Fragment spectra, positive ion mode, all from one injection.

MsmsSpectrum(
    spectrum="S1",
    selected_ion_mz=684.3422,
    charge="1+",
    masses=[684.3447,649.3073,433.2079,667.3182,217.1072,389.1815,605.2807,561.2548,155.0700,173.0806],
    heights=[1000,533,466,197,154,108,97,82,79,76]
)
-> C30H54NO16+; most likely C30H50O16 as [M+NH4]+. No structure assigned. (p = 0.96). Retention time: 20 s.
Structure candidates for C30H50O16 [M+NH4]+, most likely first: O=C(O)CCCCC(=O)OCCOCCOC(=O)CCCCC(=O)OCCOCCOC(=O)CCCCC(=O)OCCOCCO (in silico), p=20%; not listed, p=80%
Assigned peaks: 684.3447 C30H54NO16+ precursor; 667.3182 C30H51O16+ (loss of NH3); 649.3073 C30H49O15+ (loss of H2O + NH3); 605.2807 C28H45O14+ (loss of C2H9NO2); 433.2079 C20H33O10+; 389.1815 C18H29O9+; 217.1072 C10H17O5+; 173.0806 C8H13O4+; 155.0700 C8H11O3+

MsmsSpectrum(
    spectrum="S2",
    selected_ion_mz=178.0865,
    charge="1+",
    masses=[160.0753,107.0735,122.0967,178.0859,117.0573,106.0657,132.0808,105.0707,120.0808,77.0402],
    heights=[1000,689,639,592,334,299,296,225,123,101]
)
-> C10H12NO2+; most likely C10H11NO2 as [M+H]+. No structure assigned. (p = 0.98). Retention time: 29 s.
Assigned peaks: 178.0859 C10H12NO2+ precursor; 160.0753 C10H10NO+ (loss of H2O); 132.0808 C9H10N+ (loss of CH2O2); 122.0967 C8H12N+ (loss of C2O2); 120.0808 C8H10N+ (loss of C2H2O2); 117.0573 C8H7N+•; 107.0735 C7H9N+•; 106.0657 C7H8N+ (loss of C3H4O2); 105.0707 C8H9+ (loss of C2H3NO2)

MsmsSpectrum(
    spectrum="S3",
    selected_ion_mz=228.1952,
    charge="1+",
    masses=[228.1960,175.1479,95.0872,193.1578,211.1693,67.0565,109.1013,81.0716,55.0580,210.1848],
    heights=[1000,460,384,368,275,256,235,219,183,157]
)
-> Ion formula C13H26NO2+; adduct and structure open. (p = 1.00). Retention time: 32 s.
Assigned peaks: 228.1960 C13H26NO2+ precursor; 211.1693 C13H23O2+ (loss of NH3); 210.1848 C13H24NO+ (loss of H2O); 193.1578 C13H21O+ (loss of H2O + NH3); 175.1479 C13H19+ (loss of 2 H2O + NH3); 109.1013 C8H13+

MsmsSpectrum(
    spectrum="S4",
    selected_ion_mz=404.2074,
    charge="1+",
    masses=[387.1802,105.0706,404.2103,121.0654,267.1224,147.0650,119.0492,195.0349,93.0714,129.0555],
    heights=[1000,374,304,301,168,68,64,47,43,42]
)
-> C22H30NO6+; most likely C22H26O6 as [M+NH4]+. No structure assigned. (p = 0.99). Retention time: 33 s.
Structure candidates for C22H26O6 [M+NH4]+, most likely first: Cc1ccc(C2OC3COC(c4ccc(C)cc4)OC3C(C(O)CO)O2)cc1, p=47%; Cc1cccc(C2OC3COC(c4cccc(C)c4)OC3C(C(O)CO)O2)c1, p=6%; Cc1ccccc1C1OC2COC(c3ccccc3C)OC2C(C(O)CO)O1, p=5%; Cc1ccc(C2OCC(C3OC(c4ccc(C)cc4)OC3C(O)CO)O2)cc1, p=4%; not listed, p=38%
Assigned peaks: 404.2103 C22H30NO6+ precursor; 387.1802 C22H27O6+ (loss of NH3); 267.1224 C14H19O5+; 147.0650 C6H11O4+; 129.0555 C6H9O3+; 121.0654 C8H9O+; 119.0492 C8H7O+; 105.0706 C8H9+

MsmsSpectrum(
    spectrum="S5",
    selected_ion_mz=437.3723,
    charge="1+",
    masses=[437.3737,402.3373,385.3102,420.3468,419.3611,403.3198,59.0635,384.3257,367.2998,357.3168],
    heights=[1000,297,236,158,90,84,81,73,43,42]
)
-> Ion formula C26H49N2O3+; adduct and structure open. (p = 0.90). Retention time: 59 s.
Assigned peaks: 437.3737 C26H49N2O3+ precursor; 420.3468 C26H46NO3+ (loss of NH3); 419.3611 C26H47N2O2+ (loss of H2O); 402.3373 C26H44NO2+ (loss of H2O + NH3); 384.3257 C26H42NO+ (loss of 2 H2O + NH3); 357.3168 C25H41O+ (loss of CH8N2O2)

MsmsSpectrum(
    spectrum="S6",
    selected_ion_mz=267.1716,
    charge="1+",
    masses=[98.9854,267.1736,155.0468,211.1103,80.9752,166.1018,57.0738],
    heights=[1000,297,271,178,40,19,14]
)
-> Best structure, with high confidence: Tributyl phosphate, CCCCOP(=O)(OCCCC)OCCCC (C12H27O4P, [M+H]+). (p = 0.92). Retention time: 66 s.
Structure candidates for C12H27O4P [M+H]+, most likely first: Tributyl phosphate, CCCCOP(=O)(OCCCC)OCCCC, p=92%; not listed, p=8%
Assigned peaks: 267.1736 C12H28O4P+ precursor; 211.1103 C8H20O4P+ (loss of C4H8); 155.0468 C4H12O4P+; 98.9854 H4O4P+

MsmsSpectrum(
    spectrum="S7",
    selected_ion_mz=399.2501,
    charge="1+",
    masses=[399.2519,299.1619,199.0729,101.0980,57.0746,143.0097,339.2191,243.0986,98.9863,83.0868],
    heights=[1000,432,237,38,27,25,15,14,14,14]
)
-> Level 2: Tri(butoxyethyl)phosphate | C18H39O7P | [M+H]+ | CCCCOCCOP(=O)(OCCOCCCC)OCCOCCCC Ambiguous: CCCCOC(C)OP(=O)(OC(C)OCCCC)OC(C)OCCCC fits too. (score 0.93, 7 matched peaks). Retention time: 66 s.
Assigned peaks: 399.2519 C18H40O7P+ precursor; 299.1619 C12H28O6P+; 243.0986 C8H20O6P+; 199.0729 C6H16O5P+; 143.0097 C2H8O5P+; 83.0868 C6H11+

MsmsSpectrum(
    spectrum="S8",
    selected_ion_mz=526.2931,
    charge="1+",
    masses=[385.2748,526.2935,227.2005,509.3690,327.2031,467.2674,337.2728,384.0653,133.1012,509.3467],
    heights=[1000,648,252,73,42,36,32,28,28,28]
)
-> [M+H]+ of LPE 22:6, C27H44NO7P (rule-based lipid annotation). Retention time: 71 s.
Assigned peaks: 526.2935 C27H45NO7P+ precursor; 385.2748 C25H37O3+; 227.2005 C14H27O2+

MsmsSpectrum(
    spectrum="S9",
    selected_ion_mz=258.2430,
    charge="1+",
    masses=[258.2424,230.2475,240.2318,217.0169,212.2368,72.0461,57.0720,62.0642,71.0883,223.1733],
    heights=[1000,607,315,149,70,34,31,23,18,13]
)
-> C15H32NO2+; most likely C15H31NO2 as [M+H]+. No structure assigned. (p = 0.94). Retention time: 73 s.
Assigned peaks: 258.2424 C15H32NO2+ precursor; 240.2318 C15H30NO+ (loss of H2O); 230.2475 C14H32NO+ (loss of CO); 212.2368 C14H30N+ (loss of CH2O2)

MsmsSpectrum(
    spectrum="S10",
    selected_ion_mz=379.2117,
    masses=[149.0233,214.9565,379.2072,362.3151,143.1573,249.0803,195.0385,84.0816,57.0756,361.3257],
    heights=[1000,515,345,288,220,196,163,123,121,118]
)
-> No annotation. Retention time: 76 s.

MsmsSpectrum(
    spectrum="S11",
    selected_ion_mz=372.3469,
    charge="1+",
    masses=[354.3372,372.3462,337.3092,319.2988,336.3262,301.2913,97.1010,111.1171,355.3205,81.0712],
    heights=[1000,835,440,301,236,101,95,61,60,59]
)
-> C22H46NO3+; most likely C22H45NO3 as [M+H]+. No structure assigned. (p = 0.88). Retention time: 79 s.
Assigned peaks: 372.3462 C22H46NO3+ precursor; 355.3205 C22H43O3+ (loss of NH3); 354.3372 C22H44NO2+ (loss of H2O); 337.3092 C22H41O2+ (loss of H2O + NH3); 336.3262 C22H42NO+ (loss of 2 H2O); 319.2988 C22H39O+ (loss of 2 H2O + NH3); 301.2913 C22H37+ (loss of H9NO3); 111.1171 C8H15+; 97.1010 C7H13+

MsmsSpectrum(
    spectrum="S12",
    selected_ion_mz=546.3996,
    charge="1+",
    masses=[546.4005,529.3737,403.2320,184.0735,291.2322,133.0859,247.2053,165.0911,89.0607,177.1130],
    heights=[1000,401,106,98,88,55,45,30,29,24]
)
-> C29H56NO8+; most likely C29H52O8 as [M+NH4]+. No structure assigned. (p = 0.99). Retention time: 79 s.
Structure candidates for C29H52O8 [M+NH4]+, most likely first: CCCCCCC(C)(C)c1ccc(OCCOCCOCCOCCOCCOCCOCCO)cc1, p=31%; CCCCCCCCCc1ccc(OCCOCCOCCOCCOCCOCCOCCO)cc1, p=15%; CCC(C)CCC(CC)c1ccc(OCCOCCOCCOCCOCCOCCOCCO)cc1, p=5%; CC(C)CCCCCCc1ccc(OCCOCCOCCOCCOCCOCCOCCO)cc1, p=4%; not listed, p=45%
Assigned peaks: 546.4005 C29H56NO8+ precursor; 529.3737 C29H53O8+ (loss of NH3); 403.2320 C20H35O8+; 291.2322 C19H31O2+; 247.2053 C17H27O+; 184.0735 C9H12O4+•; 165.0911 C10H13O2+

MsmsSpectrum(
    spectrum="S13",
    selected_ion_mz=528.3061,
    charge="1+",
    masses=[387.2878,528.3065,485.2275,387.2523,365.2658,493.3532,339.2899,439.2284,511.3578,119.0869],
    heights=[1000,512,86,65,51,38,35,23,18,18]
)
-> Lipid: LPE 22:5 (C27H46NO7P, [M+H]+). Retention time: 81 s.
Assigned peaks: 528.3065 C27H47NO7P+ precursor; 387.2878 C25H39O3+

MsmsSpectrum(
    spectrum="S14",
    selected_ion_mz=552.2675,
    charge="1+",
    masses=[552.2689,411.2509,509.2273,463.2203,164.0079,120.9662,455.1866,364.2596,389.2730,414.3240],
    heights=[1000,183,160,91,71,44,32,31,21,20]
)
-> C26H44NNaO8P+; most likely C26H44NO8P as [M+Na]+. No structure assigned. (p = 0.93). Retention time: 82 s.
Structure candidates for C26H44NO8P [M+Na]+, most likely first: CCCCCC=CCC=CCC=CCC=CCCCC(=O)OC(COC=O)COP(=O)(O)OCCN (in silico), p=14%; CCCCCC=CCC=CCC=CCC=CCCCC(=O)OCC(COP(=O)(O)OCCN)OC=O (in silico), p=6%; not listed, p=80%
Assigned peaks: 552.2689 C26H44NNaO8P+ precursor; 509.2273 C24H39NaO8P+ (loss of C2H5N); 463.2203 C23H37NaO6P+ (loss of C3H7NO2); 455.1866 C22H32O8P+ (loss of C4H12NNa); 414.3240 C23H44NO5+; 411.2509 C24H36NaO4+; 164.0079 C2H8NNaO4P+

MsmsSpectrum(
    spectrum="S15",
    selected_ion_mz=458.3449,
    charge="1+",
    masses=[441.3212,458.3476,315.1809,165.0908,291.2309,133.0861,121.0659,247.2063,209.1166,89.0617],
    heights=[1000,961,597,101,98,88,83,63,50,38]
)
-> C25H48NO6+; most likely C25H44O6 as [M+NH4]+. No structure assigned. (p = 0.99). Retention time: 84 s.
Structure candidates for C25H44O6 [M+NH4]+, most likely first: CCCCCCC(C)(C)c1ccc(OCCOCCOCCOCCOCCO)cc1, p=50%; CCCCCCCCCc1ccc(OCCOCCOCCOCCOCCO)cc1, p=6%; CCC(C)CCC(CC)c1ccc(OCCOCCOCCOCCOCCO)cc1, p=4%; CCCCCC(C)(CC)c1ccc(OCCOCCOCCOCCOCCO)cc1, p=4%; not listed, p=36%
Assigned peaks: 458.3476 C25H48NO6+ precursor; 441.3212 C25H45O6+ (loss of NH3); 315.1809 C16H27O6+; 247.2063 C17H27O+; 209.1166 C12H17O3+; 165.0908 C10H13O2+; 121.0659 C8H9O+

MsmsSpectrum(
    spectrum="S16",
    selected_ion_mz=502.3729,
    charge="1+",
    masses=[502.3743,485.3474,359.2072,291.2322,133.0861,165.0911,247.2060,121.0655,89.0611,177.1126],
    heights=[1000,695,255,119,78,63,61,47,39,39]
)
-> C27H52NO7+; most likely C27H48O7 as [M+NH4]+. No structure assigned. (p = 0.90). Retention time: 84 s.
Structure candidates for C27H48O7 [M+NH4]+, most likely first: CCCCCCC(C)(C)c1ccc(OCCOCCOCCOCCOCCOCCO)cc1, p=13%; CCCCCCCCCc1ccc(OCCOCCOCCOCCOCCOCCO)cc1, p=12%; not listed, p=75%
Assigned peaks: 502.3743 C27H52NO7+ precursor; 485.3474 C27H49O7+ (loss of NH3); 359.2072 C18H31O7+; 247.2060 C17H27O+; 165.0911 C10H13O2+; 121.0655 C8H9O+

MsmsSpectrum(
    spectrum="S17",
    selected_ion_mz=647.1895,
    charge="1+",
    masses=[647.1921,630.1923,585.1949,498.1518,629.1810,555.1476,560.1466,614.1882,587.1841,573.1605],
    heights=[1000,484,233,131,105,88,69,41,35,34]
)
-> Ion C25H30F3N6O11+; neutral C25H29F3N6O11, RDBE 13; structure open. Retention time: 85 s.
Assigned peaks: 647.1921 C25H30F3N6O11+ precursor; 630.1923 C25H29F3N6O10+•; 629.1810 C25H28F3N6O10+ (loss of H2O); 614.1882 C25H30F2N5O11+ (loss of FN)

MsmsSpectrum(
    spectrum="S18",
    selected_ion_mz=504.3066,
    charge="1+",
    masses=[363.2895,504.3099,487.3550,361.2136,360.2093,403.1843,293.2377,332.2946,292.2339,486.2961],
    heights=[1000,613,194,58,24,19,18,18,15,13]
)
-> Fragments are those of a lysophosphatidylethanolamine. Mass fits LPE 20:3, C25H46NO7P, as [M+H]+. Retention time: 89 s.
Assigned peaks: 504.3099 C25H47NO7P+ precursor; 363.2895 C23H39O3+; 361.2136 C18H34O5P+

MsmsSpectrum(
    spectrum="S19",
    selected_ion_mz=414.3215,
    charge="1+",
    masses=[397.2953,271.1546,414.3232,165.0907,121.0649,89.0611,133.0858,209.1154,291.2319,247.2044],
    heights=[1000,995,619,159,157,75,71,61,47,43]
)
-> C23H44NO5+; most likely C23H40O5 as [M+NH4]+. No structure assigned. (p = 0.95). Retention time: 92 s.
Structure candidates for C23H40O5 [M+NH4]+, most likely first: CCCCCCC(C)(C)c1ccc(OCCOCCOCCOCCO)cc1, p=30%; not listed, p=70%
Assigned peaks: 414.3232 C23H44NO5+ precursor; 397.2953 C23H41O5+ (loss of NH3); 271.1546 C14H23O5+; 165.0907 C10H13O2+; 121.0649 C8H9O+

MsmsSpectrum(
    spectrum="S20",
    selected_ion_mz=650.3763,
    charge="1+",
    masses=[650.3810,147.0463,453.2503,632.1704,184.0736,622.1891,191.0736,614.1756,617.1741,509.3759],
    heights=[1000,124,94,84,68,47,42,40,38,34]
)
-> Formula only (level 4): ion C35H57NO8P+; adduct uncertain. Retention time: 97 s.
Assigned peaks: 650.3810 C35H57NO8P+ precursor; 509.3759 C30H54O4P+; 191.0736 C14H9N+•; 184.0736 C5H15NO4P+

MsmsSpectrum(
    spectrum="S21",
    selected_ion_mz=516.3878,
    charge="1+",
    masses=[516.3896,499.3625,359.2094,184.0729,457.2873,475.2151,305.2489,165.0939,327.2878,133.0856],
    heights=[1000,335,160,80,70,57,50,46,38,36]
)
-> C28H54NO7+; most likely C28H50O7 as [M+NH4]+. No structure assigned. (p = 0.90). Retention time: 102 s.
Structure candidates for C28H50O7 [M+NH4]+, most likely first: CCCCCCCCCCc1ccc(OCCOCCOCCOCCOCCOCCO)cc1, p=8%; CCCCCCCC(C)(C)c1ccc(OCCOCCOCCOCCOCCOCCO)cc1 (in silico), p=3%; not listed, p=89%
Assigned peaks: 516.3896 C28H54NO7+ precursor; 499.3625 C28H51O7+ (loss of NH3); 359.2094 C18H31O7+; 327.2878 C20H39O3+; 184.0729 C9H12O4+•

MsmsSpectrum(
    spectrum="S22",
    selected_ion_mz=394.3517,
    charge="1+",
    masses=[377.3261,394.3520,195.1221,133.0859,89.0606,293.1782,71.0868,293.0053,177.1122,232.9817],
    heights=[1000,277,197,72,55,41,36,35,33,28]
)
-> C21H48NO5+; most likely C21H44O5 as [M+NH4]+. No structure assigned. (p = 0.91). Retention time: 104 s.
Structure candidates for C21H44O5 [M+NH4]+, most likely first: 2-[2-[2-(2-tridecoxyethoxy)ethoxy]ethoxy]ethanol, CCCCCCCCCCCCCOCCOCCOCCOCCO, p=26%; 2-[2-[2-[2-(11-methyldodecoxy)ethoxy]ethoxy]ethoxy]ethanol, CC(C)CCCCCCCCCCOCCOCCOCCOCCO, p=3%; not listed, p=71%
Assigned peaks: 394.3520 C21H48NO5+ precursor; 377.3261 C21H45O5+ (loss of NH3); 195.1221 C8H19O5+

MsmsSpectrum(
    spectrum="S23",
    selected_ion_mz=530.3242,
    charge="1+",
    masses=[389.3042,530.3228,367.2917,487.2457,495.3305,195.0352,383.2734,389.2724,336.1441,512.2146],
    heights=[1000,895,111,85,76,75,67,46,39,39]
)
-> Fragments are those of a lysophosphatidylethanolamine. Mass fits LPE 22:4, C27H48NO7P, as [M+H]+. Double-bond position and branching are not determined. Retention time: 108 s.
Assigned peaks: 530.3228 C27H49NO7P+ precursor; 389.3042 C25H41O3+; 383.2734 C22H40O3P+

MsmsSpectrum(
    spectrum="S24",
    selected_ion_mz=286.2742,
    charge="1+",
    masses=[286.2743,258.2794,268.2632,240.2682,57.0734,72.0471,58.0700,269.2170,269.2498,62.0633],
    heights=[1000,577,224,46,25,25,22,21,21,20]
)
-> C17H36NO2+; most likely C17H35NO2 as [M+H]+. No structure assigned. (p = 0.93). Retention time: 114 s.
Assigned peaks: 286.2743 C17H36NO2+ precursor; 268.2632 C17H34NO+ (loss of H2O); 258.2794 C16H36NO+ (loss of CO); 240.2682 C16H34N+ (loss of CH2O2)

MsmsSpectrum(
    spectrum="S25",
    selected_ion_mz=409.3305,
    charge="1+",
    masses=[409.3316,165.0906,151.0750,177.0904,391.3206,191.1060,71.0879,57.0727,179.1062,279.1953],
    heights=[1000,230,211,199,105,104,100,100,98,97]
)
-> Level 4: C25H45O4+. Retention time: 120 s.
Assigned peaks: 409.3316 C25H45O4+ precursor; 391.3206 C25H43O3+ (loss of H2O); 279.1953 C17H27O3+; 191.1060 C12H15O2+; 179.1062 C11H15O2+; 177.0904 C11H13O2+; 165.0906 C10H13O2+; 151.0750 C9H11O2+

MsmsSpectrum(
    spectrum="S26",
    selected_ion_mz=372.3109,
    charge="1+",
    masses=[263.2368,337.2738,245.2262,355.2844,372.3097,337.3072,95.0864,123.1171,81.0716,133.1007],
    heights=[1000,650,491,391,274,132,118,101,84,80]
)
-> [M+NH4]+ of MG 18:2, C21H38O4. (p = 0.96). Retention time: 134 s.
Assigned peaks: 372.3097 C21H42NO4+ precursor; 355.2844 C21H39O4+ (loss of NH3); 337.2738 C21H37O3+ (loss of H2O + NH3); 263.2368 C18H31O+; 245.2262 C18H29+; 133.1007 C10H13+; 123.1171 C9H15+; 95.0864 C7H11+

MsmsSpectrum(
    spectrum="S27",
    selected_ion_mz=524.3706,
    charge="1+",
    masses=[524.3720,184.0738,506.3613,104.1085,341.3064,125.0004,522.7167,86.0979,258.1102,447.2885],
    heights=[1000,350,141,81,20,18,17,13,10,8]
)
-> Level 3: LPC 18:0 | C26H54NO7P | [M+H]+. Retention time: 139 s.
Assigned peaks: 524.3720 C26H55NO7P+ precursor; 506.3613 C26H53NO6P+ (loss of H2O); 341.3064 C21H41O3+; 184.0738 C5H15NO4P+; 125.0004 C2H6O4P+

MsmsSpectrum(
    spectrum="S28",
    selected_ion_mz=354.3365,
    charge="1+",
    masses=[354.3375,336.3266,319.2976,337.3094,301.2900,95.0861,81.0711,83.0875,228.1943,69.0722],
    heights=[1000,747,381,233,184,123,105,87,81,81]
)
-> Ion formula C22H44NO2+; adduct and structure open. (p = 1.00). Retention time: 157 s.
Assigned peaks: 354.3375 C22H44NO2+ precursor; 337.3094 C22H41O2+ (loss of NH3); 336.3266 C22H42NO+ (loss of H2O); 301.2900 C22H37+ (loss of 2 H2O + NH3); 95.0861 C7H11+; 81.0711 C6H9+

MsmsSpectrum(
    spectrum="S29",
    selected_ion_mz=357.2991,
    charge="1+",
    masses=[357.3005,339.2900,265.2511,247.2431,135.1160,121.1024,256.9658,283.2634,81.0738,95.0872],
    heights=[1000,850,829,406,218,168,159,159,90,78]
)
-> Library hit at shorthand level: MG 18:1 | C21H40O4 | [M+H]+. Retention time: 164 s.
Assigned peaks: 357.3005 C21H41O4+ precursor; 339.2900 C21H39O3+ (loss of H2O); 283.2634 C18H35O2+ (loss of C3H6O2); 265.2511 C18H33O+ (loss of C3H8O3); 247.2431 C18H31+; 135.1160 C10H15+; 121.1024 C9H13+

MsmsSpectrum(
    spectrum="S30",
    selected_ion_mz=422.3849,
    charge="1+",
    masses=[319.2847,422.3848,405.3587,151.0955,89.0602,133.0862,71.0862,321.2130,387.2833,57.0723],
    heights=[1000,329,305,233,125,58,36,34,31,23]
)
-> C23H52NO5+; most likely C23H48O5 as [M+NH4]+. No structure assigned. (p = 0.97). Retention time: 165 s.
Assigned peaks: 422.3848 C23H52NO5+ precursor; 405.3587 C23H49O5+ (loss of NH3); 319.2847 C18H39O4+

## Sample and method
Species: Homo sapiens
This injection: method: QTOF positive mode; material: white subcutaneous adipose tissue
Project: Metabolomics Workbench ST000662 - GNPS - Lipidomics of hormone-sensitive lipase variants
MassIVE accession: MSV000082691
